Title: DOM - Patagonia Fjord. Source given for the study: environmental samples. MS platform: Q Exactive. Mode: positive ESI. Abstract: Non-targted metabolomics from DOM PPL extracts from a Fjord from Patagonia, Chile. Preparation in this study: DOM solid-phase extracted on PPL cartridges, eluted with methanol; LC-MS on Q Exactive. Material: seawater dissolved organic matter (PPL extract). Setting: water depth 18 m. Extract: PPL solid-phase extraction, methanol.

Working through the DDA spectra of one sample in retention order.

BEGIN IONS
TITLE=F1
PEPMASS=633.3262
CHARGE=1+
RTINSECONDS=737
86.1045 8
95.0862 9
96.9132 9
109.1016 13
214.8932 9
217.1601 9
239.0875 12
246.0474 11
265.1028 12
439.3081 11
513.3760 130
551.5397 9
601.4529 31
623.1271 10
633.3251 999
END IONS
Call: Unknown.

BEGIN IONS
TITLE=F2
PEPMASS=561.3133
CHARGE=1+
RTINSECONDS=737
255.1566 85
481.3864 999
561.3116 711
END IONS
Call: No annotation.

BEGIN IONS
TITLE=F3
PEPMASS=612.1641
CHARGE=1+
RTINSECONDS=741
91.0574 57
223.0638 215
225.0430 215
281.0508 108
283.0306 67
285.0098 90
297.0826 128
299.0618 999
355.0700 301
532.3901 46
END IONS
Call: Unknown.

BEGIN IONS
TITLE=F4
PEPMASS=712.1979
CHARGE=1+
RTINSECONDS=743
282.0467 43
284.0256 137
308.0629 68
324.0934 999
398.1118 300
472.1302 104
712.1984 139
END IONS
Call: Not annotated.

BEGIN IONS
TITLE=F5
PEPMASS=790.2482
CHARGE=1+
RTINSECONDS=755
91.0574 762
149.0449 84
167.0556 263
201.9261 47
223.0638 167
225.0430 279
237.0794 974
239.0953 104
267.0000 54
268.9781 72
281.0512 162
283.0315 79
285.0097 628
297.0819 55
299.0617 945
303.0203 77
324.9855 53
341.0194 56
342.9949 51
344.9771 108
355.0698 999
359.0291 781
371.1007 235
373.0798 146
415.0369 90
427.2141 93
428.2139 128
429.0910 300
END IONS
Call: No annotation.

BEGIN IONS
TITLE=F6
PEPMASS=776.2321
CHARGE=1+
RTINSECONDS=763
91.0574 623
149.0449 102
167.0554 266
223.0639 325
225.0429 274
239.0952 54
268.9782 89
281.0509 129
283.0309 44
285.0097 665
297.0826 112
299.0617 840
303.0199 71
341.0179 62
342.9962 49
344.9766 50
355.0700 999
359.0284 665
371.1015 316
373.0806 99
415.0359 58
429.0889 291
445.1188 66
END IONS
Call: Not annotated.

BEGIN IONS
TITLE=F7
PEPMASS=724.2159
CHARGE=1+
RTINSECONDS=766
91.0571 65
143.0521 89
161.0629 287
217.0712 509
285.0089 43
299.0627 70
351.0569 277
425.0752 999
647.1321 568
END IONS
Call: No confident match or formula.

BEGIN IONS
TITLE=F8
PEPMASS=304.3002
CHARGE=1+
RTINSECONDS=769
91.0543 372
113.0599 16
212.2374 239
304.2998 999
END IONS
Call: Benzododecinium, CCCCCCCCCCCC[N+](C)(C)Cc1ccccc1 or a close isomer (C21H38N, [M]+). Estimated probability 0.96.
Peak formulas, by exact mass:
304.2998 C21H38N+ (precursor)
212.2374 C14H30N+ (loss of C7H8)
91.0543 C7H7+
Chance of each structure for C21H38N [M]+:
Benzododecinium, CCCCCCCCCCCC[N+](C)(C)Cc1ccccc1, p=0.48
none of these, p=0.52

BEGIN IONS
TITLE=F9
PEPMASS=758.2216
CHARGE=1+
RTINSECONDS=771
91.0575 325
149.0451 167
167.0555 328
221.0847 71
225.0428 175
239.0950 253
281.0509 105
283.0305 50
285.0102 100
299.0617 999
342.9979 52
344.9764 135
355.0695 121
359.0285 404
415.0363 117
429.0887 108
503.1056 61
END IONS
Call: No annotation.

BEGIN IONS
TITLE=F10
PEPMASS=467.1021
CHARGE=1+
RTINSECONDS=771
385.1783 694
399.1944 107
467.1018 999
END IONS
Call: Not annotated.

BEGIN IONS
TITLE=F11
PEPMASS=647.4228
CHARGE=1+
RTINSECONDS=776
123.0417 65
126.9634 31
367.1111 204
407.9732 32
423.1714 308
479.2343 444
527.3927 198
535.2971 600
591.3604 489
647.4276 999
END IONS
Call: Unknown.

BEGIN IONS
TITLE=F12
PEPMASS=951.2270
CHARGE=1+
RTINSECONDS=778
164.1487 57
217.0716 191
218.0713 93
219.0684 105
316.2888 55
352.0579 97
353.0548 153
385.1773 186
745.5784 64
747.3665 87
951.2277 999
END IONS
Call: Unknown.

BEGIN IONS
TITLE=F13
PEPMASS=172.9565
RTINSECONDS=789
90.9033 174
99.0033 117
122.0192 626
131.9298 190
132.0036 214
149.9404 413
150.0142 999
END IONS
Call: Unassigned.

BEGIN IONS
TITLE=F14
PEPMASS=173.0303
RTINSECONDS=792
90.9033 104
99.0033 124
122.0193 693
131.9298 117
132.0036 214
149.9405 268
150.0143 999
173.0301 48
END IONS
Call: No confident match or formula.

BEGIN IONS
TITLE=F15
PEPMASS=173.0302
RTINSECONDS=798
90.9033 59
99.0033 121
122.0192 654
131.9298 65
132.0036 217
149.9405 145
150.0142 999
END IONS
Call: No annotation.

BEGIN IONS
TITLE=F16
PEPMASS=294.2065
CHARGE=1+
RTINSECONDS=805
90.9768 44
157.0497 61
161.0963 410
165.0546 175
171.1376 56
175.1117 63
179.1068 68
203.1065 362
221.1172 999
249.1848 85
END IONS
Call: Ion formula C17H28NO3+; adduct and structure open. Estimated probability 1.00.
Peak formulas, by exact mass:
249.1848 C16H25O2+ (loss of CH3NO)
221.1172 C13H17O3+ (loss of C4H11N)
179.1068 C11H15O2+ (loss of C6H13NO)
175.1117 C12H15O+ (loss of C5H13NO2)
171.1376 C10H19O2+ (loss of C7H9NO)
165.0546 C9H9O3+ (loss of C8H19N)
161.0963 C11H13O+ (loss of C6H15NO2)
